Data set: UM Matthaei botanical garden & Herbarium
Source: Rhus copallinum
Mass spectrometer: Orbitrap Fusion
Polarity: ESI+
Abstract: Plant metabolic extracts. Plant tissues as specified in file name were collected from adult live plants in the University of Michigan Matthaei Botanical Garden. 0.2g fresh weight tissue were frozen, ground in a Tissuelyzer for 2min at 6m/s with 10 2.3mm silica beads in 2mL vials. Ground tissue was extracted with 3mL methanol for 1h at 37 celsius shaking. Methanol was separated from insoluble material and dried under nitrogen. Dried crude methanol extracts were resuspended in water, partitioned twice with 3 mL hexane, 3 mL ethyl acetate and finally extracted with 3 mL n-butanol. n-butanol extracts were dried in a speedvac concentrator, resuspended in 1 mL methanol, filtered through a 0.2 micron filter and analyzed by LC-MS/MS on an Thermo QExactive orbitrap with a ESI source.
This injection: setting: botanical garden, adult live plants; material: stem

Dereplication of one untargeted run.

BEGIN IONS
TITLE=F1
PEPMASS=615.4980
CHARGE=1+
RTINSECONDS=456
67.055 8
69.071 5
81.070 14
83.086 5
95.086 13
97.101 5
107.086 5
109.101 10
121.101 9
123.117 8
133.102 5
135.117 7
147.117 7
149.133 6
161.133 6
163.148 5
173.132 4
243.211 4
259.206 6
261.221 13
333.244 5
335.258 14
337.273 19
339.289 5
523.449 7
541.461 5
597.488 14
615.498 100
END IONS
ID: Ion C39H67O5+, likely [M+H]+ of C39H66O5; structure open. (p = 0.96).
Fragment ions: 615.498 precursor | 597.488 C39H65O4+ | 541.461 C36H61O3+ | 339.289 C21H39O3+ | 337.273 C21H37O3+ | 335.258 C21H35O3+ | 333.244 C21H33O3+ | 261.221 C18H29O+ | 259.206 C18H27O+ | 243.211 C18H27+ | 173.132 C13H17+ | 163.148 C12H19+ | 161.133 C12H17+ | 149.133 C11H17+ | 147.117 C11H15+ | 135.117 C10H15+ | 133.102 C10H13+ | 123.117 C9H15+ | 121.101 C9H13+ | 109.101 C8H13+ | 107.086 C8H11+ | 97.101 C7H13+ | 95.086 C7H11+ | 83.086 C6H11+ | 81.070 C6H9+ | 69.071 C5H9+ | 67.055 C5H7+

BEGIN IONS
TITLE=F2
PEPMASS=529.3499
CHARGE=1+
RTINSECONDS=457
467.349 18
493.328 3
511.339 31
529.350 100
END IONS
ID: Ion C30H50NaO6+, likely [M+Na]+ of C30H50O6; structure open. (p = 0.99).
Fragment ions: 529.350 precursor | 511.339 C30H48NaO5+ | 467.349 C29H48NaO3+

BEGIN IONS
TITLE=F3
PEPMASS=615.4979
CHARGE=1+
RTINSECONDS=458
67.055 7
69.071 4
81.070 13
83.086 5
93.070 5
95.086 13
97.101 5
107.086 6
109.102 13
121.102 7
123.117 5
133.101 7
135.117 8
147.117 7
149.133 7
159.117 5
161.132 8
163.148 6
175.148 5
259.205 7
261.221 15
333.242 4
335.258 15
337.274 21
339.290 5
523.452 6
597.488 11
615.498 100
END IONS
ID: Ion C39H67O5+, likely [M+H]+ of C39H66O5; structure open. (p = 0.96).
Fragment ions: 615.498 precursor | 597.488 C39H65O4+ | 523.452 C36H59O2+ | 339.290 C21H39O3+ | 337.274 C21H37O3+ | 335.258 C21H35O3+ | 333.242 C21H33O3+ | 261.221 C18H29O+ | 259.205 C18H27O+ | 175.148 C13H19+ | 163.148 C12H19+ | 161.132 C12H17+ | 159.117 C12H15+ | 149.133 C11H17+ | 147.117 C11H15+ | 135.117 C10H15+ | 133.101 C10H13+ | 123.117 C9H15+ | 121.102 C9H13+ | 109.102 C8H13+ | 107.086 C8H11+ | 97.101 C7H13+ | 95.086 C7H11+ | 93.070 C7H9+ | 83.086 C6H11+ | 81.070 C6H9+ | 69.071 C5H9+ | 67.055 C5H7+

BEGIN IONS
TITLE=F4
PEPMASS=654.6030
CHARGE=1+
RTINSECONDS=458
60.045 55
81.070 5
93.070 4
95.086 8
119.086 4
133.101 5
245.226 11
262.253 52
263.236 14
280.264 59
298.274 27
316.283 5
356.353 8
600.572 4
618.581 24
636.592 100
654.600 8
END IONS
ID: Ion C40H80NO5+, likely [M+H]+ of C40H79NO5; structure open. (p = 1.00).
Fragment ions: 654.600 precursor | 636.592 C40H78NO4+ | 618.581 C40H76NO3+ | 600.572 C40H74NO2+ | 356.353 C22H46NO2+ | 316.283 C18H38NO3+ | 298.274 C18H36NO2+ | 280.264 C18H34NO+ | 263.236 C18H31O+ | 262.253 C18H32N+ | 245.226 C18H29+ | 133.101 C10H13+ | 119.086 C9H11+ | 95.086 C7H11+ | 93.070 C7H9+ | 81.070 C6H9+ | 60.045 C2H6NO+

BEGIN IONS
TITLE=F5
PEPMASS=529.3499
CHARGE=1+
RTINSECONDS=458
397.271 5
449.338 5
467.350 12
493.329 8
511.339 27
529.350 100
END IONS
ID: Ion C30H50NaO6+, likely [M+Na]+ of C30H50O6; structure open. (p = 0.98).
Fragment ions: 529.350 precursor | 511.339 C30H48NaO5+ | 467.350 C29H48NaO3+ | 449.338 C29H46NaO2+ | 397.271 C24H38NaO3+

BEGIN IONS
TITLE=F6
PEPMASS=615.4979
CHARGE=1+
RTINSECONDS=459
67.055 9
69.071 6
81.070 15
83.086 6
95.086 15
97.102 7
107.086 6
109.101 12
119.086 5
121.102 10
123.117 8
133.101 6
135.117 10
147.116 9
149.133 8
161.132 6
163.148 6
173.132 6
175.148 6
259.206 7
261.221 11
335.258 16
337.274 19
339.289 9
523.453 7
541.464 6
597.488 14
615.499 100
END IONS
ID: Ion C39H67O5+, likely [M+H]+ of C39H66O5; structure open. Class: Glycerolipids. (p = 0.96).
Fragment ions: 615.499 precursor | 597.488 C39H65O4+ | 541.464 C36H61O3+ | 523.453 C36H59O2+ | 339.289 C21H39O3+ | 337.274 C21H37O3+ | 335.258 C21H35O3+ | 261.221 C18H29O+ | 259.206 C18H27O+ | 175.148 C13H19+ | 173.132 C13H17+ | 163.148 C12H19+ | 161.132 C12H17+ | 149.133 C11H17+ | 147.116 C11H15+ | 135.117 C10H15+ | 133.101 C10H13+ | 123.117 C9H15+ | 121.102 C9H13+ | 119.086 C9H11+ | 109.101 C8H13+ | 107.086 C8H11+ | 97.102 C7H13+ | 95.086 C7H11+ | 83.086 C6H11+ | 81.070 C6H9+ | 69.071 C5H9+ | 67.055 C5H7+

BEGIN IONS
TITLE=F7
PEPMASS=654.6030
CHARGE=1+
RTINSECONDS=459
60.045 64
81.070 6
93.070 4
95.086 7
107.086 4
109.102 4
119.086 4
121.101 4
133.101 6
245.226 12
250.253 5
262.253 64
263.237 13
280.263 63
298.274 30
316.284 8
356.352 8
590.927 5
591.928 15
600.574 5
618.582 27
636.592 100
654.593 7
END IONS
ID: Ion C40H80NO5+, likely [M+H]+ of C40H79NO5; structure open. (p = 1.00).
Fragment ions: 636.592 C40H78NO4+ | 618.582 C40H76NO3+ | 600.574 C40H74NO2+ | 356.352 C22H46NO2+ | 316.284 C18H38NO3+ | 298.274 C18H36NO2+ | 280.263 C18H34NO+ | 263.237 C18H31O+ | 262.253 C18H32N+ | 250.253 C17H32N+ | 245.226 C18H29+ | 133.101 C10H13+ | 121.101 C9H13+ | 119.086 C9H11+ | 109.102 C8H13+ | 107.086 C8H11+ | 95.086 C7H11+ | 93.070 C7H9+ | 81.070 C6H9+ | 60.045 C2H6NO+

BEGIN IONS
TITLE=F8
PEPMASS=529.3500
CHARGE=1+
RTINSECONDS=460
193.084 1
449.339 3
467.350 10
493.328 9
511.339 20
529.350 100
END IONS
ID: Ion C30H50NaO6+, likely [M+Na]+ of C30H50O6; structure open. (p = 0.99).
Fragment ions: 529.350 precursor | 511.339 C30H48NaO5+ | 467.350 C29H48NaO3+ | 449.339 C29H46NaO2+ | 193.084 C9H14NaO3+

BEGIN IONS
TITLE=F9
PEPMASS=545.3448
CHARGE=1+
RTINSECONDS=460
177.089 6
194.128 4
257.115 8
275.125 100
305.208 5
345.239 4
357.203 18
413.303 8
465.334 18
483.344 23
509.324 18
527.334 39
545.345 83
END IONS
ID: Ion C30H50NaO7+, likely [M+Na]+ of C30H50O7; structure open. (p = 0.99).
Fragment ions: 545.345 precursor | 527.334 C30H48NaO6+ | 483.344 C29H48NaO4+ | 465.334 C29H46NaO3+ | 413.303 C25H42NaO3+ | 357.203 C20H30NaO4+ | 345.239 C20H34NaO3+ | 305.208 C17H30NaO3+ | 275.125 C14H20NaO4+ | 257.115 C14H18NaO3+ | 177.089 C9H14NaO2+

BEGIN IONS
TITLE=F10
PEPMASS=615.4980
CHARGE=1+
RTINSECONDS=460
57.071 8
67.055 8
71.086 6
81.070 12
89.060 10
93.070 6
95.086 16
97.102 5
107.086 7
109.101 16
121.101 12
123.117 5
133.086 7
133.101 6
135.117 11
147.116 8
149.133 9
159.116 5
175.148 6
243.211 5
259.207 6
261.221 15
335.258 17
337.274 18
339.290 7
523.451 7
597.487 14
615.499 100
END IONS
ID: Ion C39H67O5+, likely [M+H]+ of C39H66O5; structure open. (p = 0.95).
Fragment ions: 615.499 precursor | 597.487 C39H65O4+ | 523.451 C36H59O2+ | 339.290 C21H39O3+ | 337.274 C21H37O3+ | 335.258 C21H35O3+ | 261.221 C18H29O+ | 243.211 C18H27+ | 175.148 C13H19+ | 159.116 C12H15+ | 149.133 C11H17+ | 147.116 C11H15+ | 135.117 C10H15+ | 133.101 C10H13+ | 123.117 C9H15+ | 121.101 C9H13+ | 109.101 C8H13+ | 107.086 C8H11+ | 97.102 C7H13+ | 95.086 C7H11+ | 93.070 C7H9+ | 81.070 C6H9+ | 71.086 C5H11+ | 67.055 C5H7+ | 57.071 C4H9+

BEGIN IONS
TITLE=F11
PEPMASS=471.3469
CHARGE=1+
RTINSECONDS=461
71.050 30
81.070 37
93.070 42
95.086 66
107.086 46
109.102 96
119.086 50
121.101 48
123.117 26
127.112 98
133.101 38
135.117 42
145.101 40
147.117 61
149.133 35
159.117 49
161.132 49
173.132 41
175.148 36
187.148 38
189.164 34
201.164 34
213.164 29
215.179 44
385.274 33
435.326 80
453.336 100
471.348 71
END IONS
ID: Ion formula C30H47O4+; adduct and structure open. (p = 1.00).
Fragment ions: 471.348 precursor | 453.336 C30H45O3+ | 435.326 C30H43O2+ | 385.274 C25H37O3+ | 215.179 C16H23+ | 213.164 C16H21+ | 201.164 C15H21+ | 189.164 C14H21+ | 187.148 C14H19+ | 175.148 C13H19+ | 173.132 C13H17+ | 161.132 C12H17+ | 159.117 C12H15+ | 149.133 C11H17+ | 147.117 C11H15+ | 145.101 C11H13+ | 135.117 C10H15+ | 133.101 C10H13+ | 127.112 C8H15O+ | 123.117 C9H15+ | 121.101 C9H13+ | 119.086 C9H11+ | 109.102 C8H13+ | 107.086 C8H11+ | 95.086 C7H11+ | 93.070 C7H9+ | 81.070 C6H9+ | 71.050 C4H7O+

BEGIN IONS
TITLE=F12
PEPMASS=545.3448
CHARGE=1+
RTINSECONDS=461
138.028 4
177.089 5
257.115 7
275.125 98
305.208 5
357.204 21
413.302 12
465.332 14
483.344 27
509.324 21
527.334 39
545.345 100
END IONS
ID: Ion C30H50NaO7+, likely [M+Na]+ of C30H50O7; structure open. (p = 0.99).
Fragment ions: 545.345 precursor | 527.334 C30H48NaO6+ | 483.344 C29H48NaO4+ | 465.332 C29H46NaO3+ | 413.302 C25H42NaO3+ | 357.204 C20H30NaO4+ | 305.208 C17H30NaO3+ | 275.125 C14H20NaO4+ | 257.115 C14H18NaO3+ | 177.089 C9H14NaO2+

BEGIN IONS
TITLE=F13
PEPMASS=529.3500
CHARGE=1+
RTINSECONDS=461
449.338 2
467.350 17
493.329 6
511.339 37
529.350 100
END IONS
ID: Ion C30H50NaO6+, likely [M+Na]+ of C30H50O6; structure open. (p = 0.99).
Fragment ions: 529.350 precursor | 511.339 C30H48NaO5+ | 467.350 C29H48NaO3+ | 449.338 C29H46NaO2+

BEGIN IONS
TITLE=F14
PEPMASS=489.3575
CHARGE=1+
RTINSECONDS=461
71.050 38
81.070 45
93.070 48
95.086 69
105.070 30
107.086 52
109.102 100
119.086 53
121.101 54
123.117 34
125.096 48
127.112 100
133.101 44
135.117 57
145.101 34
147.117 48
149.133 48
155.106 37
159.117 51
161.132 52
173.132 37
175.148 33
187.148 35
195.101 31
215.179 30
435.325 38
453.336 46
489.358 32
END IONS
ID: Ion formula C30H49O5+; adduct and structure open. (p = 1.00).
Fragment ions: 489.358 precursor | 453.336 C30H45O3+ | 435.325 C30H43O2+ | 215.179 C16H23+ | 195.101 C11H15O3+ | 187.148 C14H19+ | 175.148 C13H19+ | 173.132 C13H17+ | 161.132 C12H17+ | 159.117 C12H15+ | 155.106 C9H15O2+ | 149.133 C11H17+ | 147.117 C11H15+ | 145.101 C11H13+ | 135.117 C10H15+ | 133.101 C10H13+ | 127.112 C8H15O+ | 125.096 C8H13O+ | 123.117 C9H15+ | 121.101 C9H13+ | 119.086 C9H11+ | 109.102 C8H13+ | 107.086 C8H11+ | 105.070 C8H9+ | 95.086 C7H11+ | 93.070 C7H9+ | 81.070 C6H9+ | 71.050 C4H7O+

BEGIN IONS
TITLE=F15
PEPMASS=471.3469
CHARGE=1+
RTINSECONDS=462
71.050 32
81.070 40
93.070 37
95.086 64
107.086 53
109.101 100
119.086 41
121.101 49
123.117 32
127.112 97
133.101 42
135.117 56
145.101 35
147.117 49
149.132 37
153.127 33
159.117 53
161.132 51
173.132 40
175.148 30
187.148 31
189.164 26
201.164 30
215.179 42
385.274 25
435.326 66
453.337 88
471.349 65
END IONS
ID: Ion formula C30H47O4+; adduct and structure open. (p = 1.00).
Fragment ions: 471.349 precursor | 453.337 C30H45O3+ | 435.326 C30H43O2+ | 385.274 C25H37O3+ | 215.179 C16H23+ | 201.164 C15H21+ | 189.164 C14H21+ | 187.148 C14H19+ | 175.148 C13H19+ | 173.132 C13H17+ | 161.132 C12H17+ | 159.117 C12H15+ | 153.127 C10H17O+ | 149.132 C11H17+ | 147.117 C11H15+ | 145.101 C11H13+ | 135.117 C10H15+ | 133.101 C10H13+ | 127.112 C8H15O+ | 123.117 C9H15+ | 121.101 C9H13+ | 119.086 C9H11+ | 109.101 C8H13+ | 107.086 C8H11+ | 95.086 C7H11+ | 93.070 C7H9+ | 81.070 C6H9+ | 71.050 C4H7O+

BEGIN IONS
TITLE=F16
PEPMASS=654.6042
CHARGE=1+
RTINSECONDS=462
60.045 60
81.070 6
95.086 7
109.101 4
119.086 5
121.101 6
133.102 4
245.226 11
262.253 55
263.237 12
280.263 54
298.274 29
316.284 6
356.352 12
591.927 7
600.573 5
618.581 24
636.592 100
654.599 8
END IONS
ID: Ion C40H80NO5+, likely [M+H]+ of C40H79NO5; structure open. (p = 1.00).
Fragment ions: 654.599 precursor | 636.592 C40H78NO4+ | 618.581 C40H76NO3+ | 600.573 C40H74NO2+ | 356.352 C22H46NO2+ | 316.284 C18H38NO3+ | 298.274 C18H36NO2+ | 280.263 C18H34NO+ | 263.237 C18H31O+ | 262.253 C18H32N+ | 245.226 C18H29+ | 133.102 C10H13+ | 121.101 C9H13+ | 119.086 C9H11+ | 109.101 C8H13+ | 95.086 C7H11+ | 81.070 C6H9+ | 60.045 C2H6NO+

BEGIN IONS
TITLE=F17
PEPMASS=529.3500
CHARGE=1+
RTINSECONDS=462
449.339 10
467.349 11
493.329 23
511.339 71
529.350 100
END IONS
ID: Ion C30H50NaO6+, likely [M+Na]+ of C30H50O6; structure open. (p = 0.99).
Fragment ions: 529.350 precursor | 511.339 C30H48NaO5+ | 467.349 C29H48NaO3+ | 449.339 C29H46NaO2+

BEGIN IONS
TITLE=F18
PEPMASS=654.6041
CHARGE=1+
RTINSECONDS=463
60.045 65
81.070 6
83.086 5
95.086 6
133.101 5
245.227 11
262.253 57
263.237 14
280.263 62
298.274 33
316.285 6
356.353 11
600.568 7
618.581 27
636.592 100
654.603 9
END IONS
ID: Ion C40H80NO5+, likely [M+H]+ of C40H79NO5; structure open. (p = 1.00).
Fragment ions: 654.603 precursor | 636.592 C40H78NO4+ | 618.581 C40H76NO3+ | 356.353 C22H46NO2+ | 316.285 C18H38NO3+ | 298.274 C18H36NO2+ | 280.263 C18H34NO+ | 263.237 C18H31O+ | 262.253 C18H32N+ | 245.227 C18H29+ | 133.101 C10H13+ | 95.086 C7H11+ | 83.086 C6H11+ | 81.070 C6H9+ | 60.045 C2H6NO+

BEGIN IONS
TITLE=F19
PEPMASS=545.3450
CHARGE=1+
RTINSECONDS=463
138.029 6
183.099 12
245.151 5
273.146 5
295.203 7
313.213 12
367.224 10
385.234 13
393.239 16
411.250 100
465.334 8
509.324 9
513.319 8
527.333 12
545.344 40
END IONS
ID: Ion C30H50NaO7+, likely [M+Na]+ of C30H50O7; structure open. (p = 0.96).
Fragment ions: 545.344 precursor | 527.333 C30H48NaO6+ | 513.319 C29H46NaO6+ | 465.334 C29H46NaO3+ | 411.250 C24H36NaO4+ | 385.234 C22H34NaO4+ | 367.224 C22H32NaO3+ | 313.213 C19H30NaO2+ | 295.203 C19H28NaO+ | 273.146 C15H22NaO3+ | 245.151 C14H22NaO2+ | 183.099 C8H16NaO3+

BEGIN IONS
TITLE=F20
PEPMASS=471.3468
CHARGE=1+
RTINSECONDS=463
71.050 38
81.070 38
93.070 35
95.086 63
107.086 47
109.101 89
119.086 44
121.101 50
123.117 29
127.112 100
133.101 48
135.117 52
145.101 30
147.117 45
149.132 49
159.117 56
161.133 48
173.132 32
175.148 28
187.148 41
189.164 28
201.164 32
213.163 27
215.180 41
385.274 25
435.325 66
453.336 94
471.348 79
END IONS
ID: Ion formula C30H47O4+; adduct and structure open. (p = 1.00).
Fragment ions: 471.348 precursor | 453.336 C30H45O3+ | 435.325 C30H43O2+ | 385.274 C25H37O3+ | 215.180 C16H23+ | 213.163 C16H21+ | 201.164 C15H21+ | 189.164 C14H21+ | 187.148 C14H19+ | 175.148 C13H19+ | 173.132 C13H17+ | 161.133 C12H17+ | 159.117 C12H15+ | 149.132 C11H17+ | 147.117 C11H15+ | 145.101 C11H13+ | 135.117 C10H15+ | 133.101 C10H13+ | 127.112 C8H15O+ | 123.117 C9H15+ | 121.101 C9H13+ | 119.086 C9H11+ | 109.101 C8H13+ | 107.086 C8H11+ | 95.086 C7H11+ | 93.070 C7H9+ | 81.070 C6H9+ | 71.050 C4H7O+
